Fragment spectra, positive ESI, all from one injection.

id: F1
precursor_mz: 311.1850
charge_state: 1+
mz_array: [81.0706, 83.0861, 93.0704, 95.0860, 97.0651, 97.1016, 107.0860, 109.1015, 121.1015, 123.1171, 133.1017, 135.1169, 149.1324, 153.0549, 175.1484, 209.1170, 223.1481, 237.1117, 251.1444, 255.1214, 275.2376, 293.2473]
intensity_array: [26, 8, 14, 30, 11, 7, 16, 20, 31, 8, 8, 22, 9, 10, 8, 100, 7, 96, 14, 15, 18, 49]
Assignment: C17H27O5+; most likely C17H26O5 as [M+H]+. No structure assigned. Retention time: 10.7 min.
Peak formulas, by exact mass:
81.0706: C6H9+
83.0861: C6H11+
93.0704: C7H9+
95.0860: C7H11+
97.0651: C6H9O+
97.1016: C7H13+
107.0860: C8H11+
109.1015: C8H13+
121.1015: C9H13+
123.1171: C9H15+
133.1017: C10H13+
135.1169: C10H15+
149.1324: C11H17+
153.0549: C8H9O3+
175.1484: C13H19+
209.1170: C12H17O3+

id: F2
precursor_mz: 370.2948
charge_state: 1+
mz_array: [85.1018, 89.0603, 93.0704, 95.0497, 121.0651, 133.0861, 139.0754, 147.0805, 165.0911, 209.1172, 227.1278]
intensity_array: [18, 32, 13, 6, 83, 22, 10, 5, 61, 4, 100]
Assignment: C21H40NO4+; most likely C21H36O4 as [M+NH4]+. No structure assigned. Class: Phenol ethers. Retention time: 10.7 min.
Peak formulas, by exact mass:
85.1018: C6H13+
93.0704: C7H9+
95.0497: C6H7O+
121.0651: C8H9O+
139.0754: C8H11O2+
147.0805: C10H11O+
165.0911: C10H13O2+
227.1278: C12H19O4+
Possible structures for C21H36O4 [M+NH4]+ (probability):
29% CCCCCCC(C)(C)c1ccc(OCCOCCOCCO)cc1
71% none of these

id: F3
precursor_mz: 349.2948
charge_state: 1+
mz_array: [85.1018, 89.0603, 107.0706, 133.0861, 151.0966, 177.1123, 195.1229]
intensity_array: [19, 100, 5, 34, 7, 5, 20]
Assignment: C19H41O5+; most likely C19H40O5 as [M+H]+. No structure assigned. Class: Organooxygen compounds. Retention time: 10.6 min.
Peak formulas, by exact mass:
85.1018: C6H13+
107.0706: C4H11O3+
151.0966: C6H15O4+
195.1229: C8H19O5+
Possible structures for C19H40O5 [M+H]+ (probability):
30% 2-[2-[2-(2-undecoxyethoxy)ethoxy]ethoxy]ethanol, CCCCCCCCCCCOCCOCCOCCOCCO
6% 2-[2-[2-[2-(3-methyldecoxy)ethoxy]ethoxy]ethoxy]ethanol, CCCCCCCC(C)CCOCCOCCOCCOCCO
5% 2-[2-[2-[2-(2-methyldecoxy)ethoxy]ethoxy]ethoxy]ethanol, CCCCCCCCC(C)COCCOCCOCCOCCO
4% 2-[2-[2-[2-(9-methyldecoxy)ethoxy]ethoxy]ethoxy]ethanol, CC(C)CCCCCCCCOCCOCCOCCOCCO
3% 2-[2-[2-[2-(4-methyldecoxy)ethoxy]ethoxy]ethoxy]ethanol, CCCCCCC(C)CCCOCCOCCOCCOCCO
52% none of these

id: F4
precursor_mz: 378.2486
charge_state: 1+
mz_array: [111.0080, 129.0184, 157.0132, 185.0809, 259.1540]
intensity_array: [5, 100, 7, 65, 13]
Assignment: [M+NH4]+, C18H32O7, CCCCOC(=O)CC(O)(CC(=O)OCCCC)C(=O)OCCCC, Tributyl citrate [level 2]. Belongs to Organic acids and derivatives > Carboxylic acids and derivatives. Retention time: 10.6 min.
Peak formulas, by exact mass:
111.0080: C5H3O3+
129.0184: C5H5O4+
157.0132: C6H5O5+
185.0809: C9H13O4+
259.1540: C13H23O5+

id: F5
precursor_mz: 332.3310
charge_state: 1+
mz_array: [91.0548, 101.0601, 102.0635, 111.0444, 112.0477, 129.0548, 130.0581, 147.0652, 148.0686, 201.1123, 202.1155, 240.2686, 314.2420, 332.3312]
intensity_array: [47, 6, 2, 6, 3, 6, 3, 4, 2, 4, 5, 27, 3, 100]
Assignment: Benzyl-dimethyl-tetradecylammonium, CCCCCCCCCCCCCC[N+](C)(C)Cc1ccccc1 or a close isomer (C23H42N, [M]+). Class: Benzene and substituted derivatives. Retention time: 10.4 min.
Peak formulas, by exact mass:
91.0548: C7H7+
240.2686: C16H34N+
332.3312: precursor
Possible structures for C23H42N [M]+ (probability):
95% Benzyl-dimethyl-tetradecylammonium, CCCCCCCCCCCCCC[N+](C)(C)Cc1ccccc1
5% none of these

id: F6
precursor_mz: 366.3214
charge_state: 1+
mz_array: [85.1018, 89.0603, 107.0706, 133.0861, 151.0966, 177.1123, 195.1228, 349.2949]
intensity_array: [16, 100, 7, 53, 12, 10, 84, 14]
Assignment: C19H44NO5+; most likely C19H40O5 as [M+NH4]+. No structure assigned. Class: Organooxygen compounds. Retention time: 10.6 min.
Peak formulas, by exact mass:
85.1018: C6H13+
107.0706: C4H11O3+
151.0966: C6H15O4+
195.1228: C8H19O5+
349.2949: C19H41O5+
Possible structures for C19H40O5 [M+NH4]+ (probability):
49% 2-[2-[2-(2-undecoxyethoxy)ethoxy]ethoxy]ethanol, CCCCCCCCCCCOCCOCCOCCOCCO
51% none of these

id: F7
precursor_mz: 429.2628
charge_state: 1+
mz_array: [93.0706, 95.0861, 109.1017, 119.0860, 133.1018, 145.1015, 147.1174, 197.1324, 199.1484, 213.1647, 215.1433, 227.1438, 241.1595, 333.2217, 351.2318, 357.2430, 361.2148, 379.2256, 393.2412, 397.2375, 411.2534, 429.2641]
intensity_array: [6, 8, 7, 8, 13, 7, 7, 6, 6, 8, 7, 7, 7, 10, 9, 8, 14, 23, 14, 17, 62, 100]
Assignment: Composition C26H37O5+; not identified further. Retention time: 10.9 min.
Peak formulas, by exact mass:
93.0706: C7H9+
95.0861: C7H11+
109.1017: C8H13+
119.0860: C9H11+
133.1018: C10H13+
145.1015: C11H13+
147.1174: C11H15+
197.1324: C15H17+
199.1484: C15H19+
213.1647: C16H21+
215.1433: C15H19O+
227.1438: C16H19O+
241.1595: C17H21O+
333.2217: C24H29O+
351.2318: C24H31O2+
357.2430: C23H33O3+
397.2375: C25H33O4+
411.2534: C26H35O4+
429.2641: precursor

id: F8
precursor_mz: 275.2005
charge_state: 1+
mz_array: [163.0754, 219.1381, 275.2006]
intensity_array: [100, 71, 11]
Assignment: Composition C18H27O2+; not identified further. Retention time: 10.7 min.
Peak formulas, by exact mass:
163.0754: C10H11O2+
219.1381: C14H19O2+
275.2006: precursor

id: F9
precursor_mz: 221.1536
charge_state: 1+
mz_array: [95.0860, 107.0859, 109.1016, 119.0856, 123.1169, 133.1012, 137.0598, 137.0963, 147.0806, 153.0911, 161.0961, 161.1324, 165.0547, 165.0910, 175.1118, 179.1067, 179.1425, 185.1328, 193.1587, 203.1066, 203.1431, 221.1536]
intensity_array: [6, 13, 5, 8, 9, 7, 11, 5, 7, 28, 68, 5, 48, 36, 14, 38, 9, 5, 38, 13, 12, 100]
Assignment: Composition C14H21O2+; not identified further. Retention time: 10.5 min.
Peak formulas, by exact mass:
95.0860: C7H11+
107.0859: C8H11+
109.1016: C8H13+
119.0856: C9H11+
123.1169: C9H15+
133.1012: C10H13+
137.0598: C8H9O2+
137.0963: C9H13O+
147.0806: C10H11O+
153.0911: C9H13O2+
161.0961: C11H13O+
161.1324: C12H17+
165.0910: C10H13O2+
175.1118: C12H15O+
179.1067: C11H15O2+
185.1328: C14H17+
193.1587: C13H21O+
203.1431: C14H19O+
221.1536: precursor

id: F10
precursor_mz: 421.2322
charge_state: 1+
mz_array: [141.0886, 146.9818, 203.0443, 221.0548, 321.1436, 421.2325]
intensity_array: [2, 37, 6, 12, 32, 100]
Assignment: C18H39NaO7P+; most likely C18H39O7P as [M+Na]+. No structure assigned. Class: Organic phosphoric acids and derivatives. Retention time: 10.4 min.
Peak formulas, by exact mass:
141.0886: C6H14NaO2+
146.9818: C2H5NaO4P+
203.0443: C6H13NaO4P+
221.0548: C6H15NaO5P+
321.1436: C12H27NaO6P+
421.2325: precursor
Possible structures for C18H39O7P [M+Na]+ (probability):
17% Tri(butoxyethyl)phosphate, CCCCOCCOP(=O)(OCCOCCCC)OCCOCCCC
83% none of these

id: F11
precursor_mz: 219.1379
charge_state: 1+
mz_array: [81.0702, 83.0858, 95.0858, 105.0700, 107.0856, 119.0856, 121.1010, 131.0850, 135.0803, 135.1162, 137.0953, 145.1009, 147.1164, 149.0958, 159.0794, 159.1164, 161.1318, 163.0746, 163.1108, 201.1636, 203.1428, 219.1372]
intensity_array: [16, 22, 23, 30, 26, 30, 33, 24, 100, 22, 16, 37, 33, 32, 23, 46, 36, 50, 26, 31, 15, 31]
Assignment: Composition C14H19O2+; not identified further. Retention time: 10.7 min.
Peak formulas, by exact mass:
81.0702: C6H9+
83.0858: C6H11+
95.0858: C7H11+
105.0700: C8H9+
107.0856: C8H11+
119.0856: C9H11+
121.1010: C9H13+
131.0850: C10H11+
135.0803: C9H11O+
145.1009: C11H13+
147.1164: C11H15+
149.0958: C10H13O+
159.1164: C12H15+
219.1372: precursor

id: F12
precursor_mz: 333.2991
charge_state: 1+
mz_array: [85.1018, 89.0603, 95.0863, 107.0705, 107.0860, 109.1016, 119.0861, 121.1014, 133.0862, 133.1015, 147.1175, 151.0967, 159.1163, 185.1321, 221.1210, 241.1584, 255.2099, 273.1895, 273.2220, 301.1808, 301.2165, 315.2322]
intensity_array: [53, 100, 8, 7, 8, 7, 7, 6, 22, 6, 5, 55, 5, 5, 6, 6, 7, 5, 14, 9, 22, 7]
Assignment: C19H41O4+; most likely C19H40O4 as [M+H]+. No structure assigned. Class: Organooxygen compounds. Retention time: 10.9 min.
Peak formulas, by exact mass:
85.1018: C6H13+
95.0863: C7H11+
107.0705: C4H11O3+
107.0860: C8H11+
109.1016: C8H13+
119.0861: C9H11+
121.1014: C9H13+
133.1015: C10H13+
147.1175: C11H15+
151.0967: C6H15O4+
Possible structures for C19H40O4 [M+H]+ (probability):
47% 2-[2-(2-tridecoxyethoxy)ethoxy]ethanol, CCCCCCCCCCCCCOCCOCCOCCO
53% none of these

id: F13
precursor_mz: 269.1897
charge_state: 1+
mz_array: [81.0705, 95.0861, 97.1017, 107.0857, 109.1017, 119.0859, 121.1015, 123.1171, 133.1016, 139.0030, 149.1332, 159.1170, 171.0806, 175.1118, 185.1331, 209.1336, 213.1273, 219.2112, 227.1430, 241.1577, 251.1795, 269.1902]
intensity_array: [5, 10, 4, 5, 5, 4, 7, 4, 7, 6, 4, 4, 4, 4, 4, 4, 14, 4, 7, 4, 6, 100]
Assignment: Composition C19H25O+; not identified further. Retention time: 10.9 min.
Peak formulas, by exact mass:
81.0705: C6H9+
95.0861: C7H11+
97.1017: C7H13+
107.0857: C8H11+
109.1017: C8H13+
119.0859: C9H11+
121.1015: C9H13+
123.1171: C9H15+
133.1016: C10H13+
149.1332: C11H17+
159.1170: C12H15+
171.0806: C12H11O+
175.1118: C12H15O+
185.1331: C14H17+
209.1336: C16H17+
213.1273: C15H17O+
227.1430: C16H19O+
251.1795: C19H23+
269.1902: precursor

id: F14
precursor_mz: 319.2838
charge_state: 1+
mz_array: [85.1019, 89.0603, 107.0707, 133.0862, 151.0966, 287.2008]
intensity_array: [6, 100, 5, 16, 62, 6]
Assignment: Level 3: C18H38O4 | [M+H]+ | Triethylene Glycol Monododecyl Ether or isomer | CCCCCCCCCCCCOCCOCCOCCO The spectrum does not place double bonds or branches. Retention time: 10.8 min.
Peak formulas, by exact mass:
85.1019: C6H13+
107.0707: C4H11O3+
151.0966: C6H15O4+

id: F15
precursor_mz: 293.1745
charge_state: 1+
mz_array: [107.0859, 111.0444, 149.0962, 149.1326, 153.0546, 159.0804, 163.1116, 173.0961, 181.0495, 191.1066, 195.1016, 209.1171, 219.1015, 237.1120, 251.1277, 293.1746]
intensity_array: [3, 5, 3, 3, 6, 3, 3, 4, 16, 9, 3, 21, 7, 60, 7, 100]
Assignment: C17H25O4+; most likely C17H24O4 as [M+H]+. No structure assigned. Retention time: 10.4 min.
Peak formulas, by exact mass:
107.0859: C8H11+
111.0444: C6H7O2+
149.0962: C10H13O+
149.1326: C11H17+
153.0546: C8H9O3+
159.0804: C11H11O+
163.1116: C11H15O+
173.0961: C12H13O+
181.0495: C9H9O4+
191.1066: C12H15O2+
195.1016: C11H15O3+
209.1171: C12H17O3+
219.1015: C13H15O3+
237.1120: C13H17O4+
251.1277: C14H19O4+
293.1746: precursor

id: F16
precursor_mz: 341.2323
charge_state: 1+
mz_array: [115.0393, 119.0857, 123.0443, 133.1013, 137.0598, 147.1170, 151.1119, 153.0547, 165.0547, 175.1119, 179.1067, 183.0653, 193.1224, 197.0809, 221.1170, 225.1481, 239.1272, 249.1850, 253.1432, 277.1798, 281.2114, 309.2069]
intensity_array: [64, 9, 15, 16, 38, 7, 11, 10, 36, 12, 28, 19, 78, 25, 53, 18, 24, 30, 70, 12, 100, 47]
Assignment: C19H33O5+; most likely C19H32O5 as [M+H]+. No structure assigned. Retention time: 10.6 min.
Peak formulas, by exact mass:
115.0393: C5H7O3+
119.0857: C9H11+
123.0443: C7H7O2+
133.1013: C10H13+
137.0598: C8H9O2+
147.1170: C11H15+
151.1119: C10H15O+
153.0547: C8H9O3+
165.0547: C9H9O3+
175.1119: C12H15O+
179.1067: C11H15O2+
183.0653: C9H11O4+
193.1224: C12H17O2+
197.0809: C10H13O4+
249.1850: C16H25O2+
277.1798: C17H25O3+
281.2114: C17H29O3+
309.2069: C18H29O4+

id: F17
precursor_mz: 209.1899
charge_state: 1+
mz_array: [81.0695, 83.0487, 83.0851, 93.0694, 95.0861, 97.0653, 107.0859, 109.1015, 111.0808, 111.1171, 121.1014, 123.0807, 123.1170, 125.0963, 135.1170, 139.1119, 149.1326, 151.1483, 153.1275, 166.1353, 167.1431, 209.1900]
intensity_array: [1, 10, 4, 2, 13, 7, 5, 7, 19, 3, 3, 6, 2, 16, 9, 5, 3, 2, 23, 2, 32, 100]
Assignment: Composition C14H25O+; not identified further. Retention time: 10.4 min.
Peak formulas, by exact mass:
81.0695: C6H9+
83.0487: C5H7O+
83.0851: C6H11+
93.0694: C7H9+
95.0861: C7H11+
97.0653: C6H9O+
107.0859: C8H11+
109.1015: C8H13+
111.0808: C7H11O+
111.1171: C8H15+
121.1014: C9H13+
123.0807: C8H11O+
123.1170: C9H15+
125.0963: C8H13O+
135.1170: C10H15+
139.1119: C9H15O+
149.1326: C11H17+
151.1483: C11H19+
153.1275: C10H17O+
167.1431: C11H19O+
209.1900: precursor

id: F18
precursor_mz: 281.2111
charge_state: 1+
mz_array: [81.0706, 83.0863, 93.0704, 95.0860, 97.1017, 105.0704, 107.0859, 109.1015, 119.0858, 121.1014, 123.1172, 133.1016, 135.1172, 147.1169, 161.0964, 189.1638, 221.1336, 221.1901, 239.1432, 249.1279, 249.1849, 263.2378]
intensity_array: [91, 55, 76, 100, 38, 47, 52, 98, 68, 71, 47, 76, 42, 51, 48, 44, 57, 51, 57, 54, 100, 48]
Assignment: Composition C17H29O3+; not identified further. Retention time: 10.7 min.
Peak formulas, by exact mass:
81.0706: C6H9+
83.0863: C6H11+
93.0704: C7H9+
95.0860: C7H11+
97.1017: C7H13+
105.0704: C8H9+
107.0859: C8H11+
109.1015: C8H13+
119.0858: C9H11+
121.1014: C9H13+
123.1172: C9H15+
133.1016: C10H13+
135.1172: C10H15+
147.1169: C11H15+
189.1638: C14H21+
221.1901: C15H25O+
249.1849: C16H25O2+

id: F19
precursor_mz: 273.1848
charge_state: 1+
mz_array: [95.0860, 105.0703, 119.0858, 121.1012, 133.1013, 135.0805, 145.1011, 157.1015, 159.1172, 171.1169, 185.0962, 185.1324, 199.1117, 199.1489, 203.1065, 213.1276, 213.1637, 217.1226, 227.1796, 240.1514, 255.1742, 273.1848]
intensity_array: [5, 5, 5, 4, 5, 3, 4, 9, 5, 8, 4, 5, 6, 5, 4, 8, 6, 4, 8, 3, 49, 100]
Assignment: Composition C18H25O2+; not identified further. Retention time: 10.6 min.
Peak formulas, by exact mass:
95.0860: C7H11+
105.0703: C8H9+
119.0858: C9H11+
121.1012: C9H13+
133.1013: C10H13+
135.0805: C9H11O+
145.1011: C11H13+
157.1015: C12H13+
159.1172: C12H15+
171.1169: C13H15+
185.0962: C13H13O+
185.1324: C14H17+
199.1117: C14H15O+
199.1489: C15H19+
203.1065: C13H15O2+
213.1276: C15H17O+
213.1637: C16H21+
217.1226: C14H17O2+
227.1796: C17H23+
255.1742: C18H23O+
273.1848: precursor

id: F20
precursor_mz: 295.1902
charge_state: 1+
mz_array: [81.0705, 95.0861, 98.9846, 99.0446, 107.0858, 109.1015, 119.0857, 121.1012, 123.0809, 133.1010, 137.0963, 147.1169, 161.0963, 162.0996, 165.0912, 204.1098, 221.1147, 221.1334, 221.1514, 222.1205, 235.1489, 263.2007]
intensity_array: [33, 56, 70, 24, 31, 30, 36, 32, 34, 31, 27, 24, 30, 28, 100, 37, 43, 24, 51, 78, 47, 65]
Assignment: Composition C17H27O4+; not identified further. Retention time: 10.6 min.
Peak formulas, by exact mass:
81.0705: C6H9+
95.0861: C7H11+
99.0446: C5H7O2+
107.0858: C8H11+
109.1015: C8H13+
119.0857: C9H11+
121.1012: C9H13+
123.0809: C8H11O+
133.1010: C10H13+
137.0963: C9H13O+
147.1169: C11H15+
161.0963: C11H13O+
165.0912: C10H13O2+

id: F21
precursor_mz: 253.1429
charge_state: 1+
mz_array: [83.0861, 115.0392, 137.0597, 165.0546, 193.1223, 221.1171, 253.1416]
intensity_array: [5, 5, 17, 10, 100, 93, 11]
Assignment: C14H21O4+; most likely C14H20O4 as [M+H]+. No structure assigned. Retention time: 10.5 min.
Peak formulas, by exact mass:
83.0861: C6H11+
115.0392: C5H7O3+
137.0597: C8H9O2+
165.0546: C9H9O3+
193.1223: C12H17O2+
221.1171: C13H17O3+
253.1416: precursor
Possible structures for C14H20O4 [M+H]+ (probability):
9% COC(=O)CCC(=O)C1=C(C)C(=O)CCC1(C)C (in silico)
7% COC(=O)C1(C)CC2C(=O)CC1(C)C(=O)C2(C)C
84% none of these

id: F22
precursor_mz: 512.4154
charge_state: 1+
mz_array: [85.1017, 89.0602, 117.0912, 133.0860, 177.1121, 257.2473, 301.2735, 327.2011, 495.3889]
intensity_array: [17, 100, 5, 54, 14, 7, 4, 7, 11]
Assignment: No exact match. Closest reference: Polidocanol, CCCCCCCCCCCCOCCOCCOCCOCCOCCOCCOCCOCCOCCO ([M+NH4]+ 600.4681), shifted by -88.0524 (-C4H8O2). 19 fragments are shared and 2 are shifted. That gives C26H54O8 ([M+NH4]+). The scaffold is a hypothesis. Retention time: 10.8 min.
Peak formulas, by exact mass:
85.1017: C6H13+
89.0602: C4H9O2+
117.0912: C6H13O2+
133.0860: C6H13O3+
177.1121: C8H17O4+
257.2473: C16H33O2+
495.3889: C26H55O8+

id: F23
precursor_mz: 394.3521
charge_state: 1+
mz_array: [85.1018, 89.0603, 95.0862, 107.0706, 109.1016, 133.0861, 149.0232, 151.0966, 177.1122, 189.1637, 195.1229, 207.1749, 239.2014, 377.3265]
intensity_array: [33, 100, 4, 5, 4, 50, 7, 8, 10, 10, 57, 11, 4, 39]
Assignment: C21H48NO5+; most likely C21H44O5 as [M+NH4]+. No structure assigned. Class: Organooxygen compounds. Retention time: 10.9 min.
Peak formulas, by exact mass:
85.1018: C6H13+
95.0862: C7H11+
107.0706: C4H11O3+
109.1016: C8H13+
151.0966: C6H15O4+
189.1637: C14H21+
195.1229: C8H19O5+
207.1749: C14H23O+
377.3265: C21H45O5+
Possible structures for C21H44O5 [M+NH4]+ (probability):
39% 2-[2-[2-(2-tridecoxyethoxy)ethoxy]ethoxy]ethanol, CCCCCCCCCCCCCOCCOCCOCCOCCO
11% 2-[2-[2-[2-(11-methyldodecoxy)ethoxy]ethoxy]ethoxy]ethanol, CC(C)CCCCCCCCCCOCCOCCOCCOCCO
3% CCCCCCCCCC(C)CCOCCOCCOCCOCCO (in silico)
47% none of these

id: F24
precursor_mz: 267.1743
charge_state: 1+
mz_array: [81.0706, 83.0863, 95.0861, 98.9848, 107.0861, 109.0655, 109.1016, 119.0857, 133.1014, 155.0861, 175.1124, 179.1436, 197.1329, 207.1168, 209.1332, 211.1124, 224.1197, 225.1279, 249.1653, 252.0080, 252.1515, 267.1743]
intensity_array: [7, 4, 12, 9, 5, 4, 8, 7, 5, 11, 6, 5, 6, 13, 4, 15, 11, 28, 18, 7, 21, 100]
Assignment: Composition C19H23O+; not identified further. Retention time: 10.7 min.
Peak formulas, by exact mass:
81.0706: C6H9+
83.0863: C6H11+
95.0861: C7H11+
107.0861: C8H11+
109.0655: C7H9O+
109.1016: C8H13+
119.0857: C9H11+
133.1014: C10H13+
155.0861: C12H11+
175.1124: C12H15O+
179.1436: C12H19O+
197.1329: C15H17+
207.1168: C16H15+
209.1332: C16H17+
211.1124: C15H15O+
224.1197: C16H16O+•
225.1279: C16H17O+
249.1653: C19H21+
252.1515: C18H20O+•
267.1743: precursor

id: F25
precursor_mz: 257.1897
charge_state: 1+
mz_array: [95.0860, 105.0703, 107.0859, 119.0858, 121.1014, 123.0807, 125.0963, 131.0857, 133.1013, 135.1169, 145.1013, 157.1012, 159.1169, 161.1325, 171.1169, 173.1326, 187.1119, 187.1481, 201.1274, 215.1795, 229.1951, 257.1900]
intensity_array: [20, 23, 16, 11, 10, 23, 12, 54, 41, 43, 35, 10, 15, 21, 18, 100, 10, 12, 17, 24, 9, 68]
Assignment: Composition C18H25O+; not identified further. Retention time: 10.7 min.
Peak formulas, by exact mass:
95.0860: C7H11+
105.0703: C8H9+
107.0859: C8H11+
119.0858: C9H11+
121.1014: C9H13+
123.0807: C8H11O+
125.0963: C8H13O+
131.0857: C10H11+
133.1013: C10H13+
135.1169: C10H15+
145.1013: C11H13+
157.1012: C12H13+
159.1169: C12H15+
161.1325: C12H17+
171.1169: C13H15+
173.1326: C13H17+
187.1119: C13H15O+
187.1481: C14H19+
201.1274: C14H17O+
215.1795: C16H23+
229.1951: C17H25+
257.1900: precursor

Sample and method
Source given for the study: environmental samples
Acquired on: Q Exactive
Preparation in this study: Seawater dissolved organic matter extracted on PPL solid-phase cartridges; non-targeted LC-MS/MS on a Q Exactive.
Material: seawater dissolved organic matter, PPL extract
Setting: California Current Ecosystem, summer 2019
Extract: PPL solid-phase extraction
Project: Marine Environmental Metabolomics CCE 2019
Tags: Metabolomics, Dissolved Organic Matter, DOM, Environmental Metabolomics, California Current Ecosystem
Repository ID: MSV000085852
